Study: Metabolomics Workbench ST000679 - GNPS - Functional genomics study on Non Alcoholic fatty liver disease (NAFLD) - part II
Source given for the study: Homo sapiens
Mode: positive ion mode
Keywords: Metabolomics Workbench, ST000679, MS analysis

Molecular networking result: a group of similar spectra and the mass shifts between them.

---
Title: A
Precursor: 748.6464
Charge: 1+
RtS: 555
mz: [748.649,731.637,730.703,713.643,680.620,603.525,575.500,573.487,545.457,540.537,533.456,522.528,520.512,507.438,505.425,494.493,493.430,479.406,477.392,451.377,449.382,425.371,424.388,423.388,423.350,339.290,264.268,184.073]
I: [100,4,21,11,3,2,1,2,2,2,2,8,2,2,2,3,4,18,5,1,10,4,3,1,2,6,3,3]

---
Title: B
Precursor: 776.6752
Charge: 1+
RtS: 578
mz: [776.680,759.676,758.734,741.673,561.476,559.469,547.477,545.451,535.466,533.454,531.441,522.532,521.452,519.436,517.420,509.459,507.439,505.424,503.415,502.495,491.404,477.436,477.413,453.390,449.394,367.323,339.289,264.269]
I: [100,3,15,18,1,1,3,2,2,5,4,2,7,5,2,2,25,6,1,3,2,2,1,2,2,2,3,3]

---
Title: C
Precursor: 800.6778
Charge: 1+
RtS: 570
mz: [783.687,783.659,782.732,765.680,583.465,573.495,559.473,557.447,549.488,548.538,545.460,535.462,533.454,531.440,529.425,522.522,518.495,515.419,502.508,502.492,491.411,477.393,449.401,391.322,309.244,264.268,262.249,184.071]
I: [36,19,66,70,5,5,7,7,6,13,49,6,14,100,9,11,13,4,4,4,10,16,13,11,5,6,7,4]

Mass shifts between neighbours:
B = A +C2H4 (28.029)
C = B +C2 (24.003)

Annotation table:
A: triacylglycerol; TG 43:3; C46H82O6; [M+NH4]+.
B: Ion C48H90NO6+, likely [M+NH4]+ of C48H86O6; structure open. Likely class: Glycerolipids.
C: Lipid: TG 47:5 (C50H86O6, [M+NH4]+).
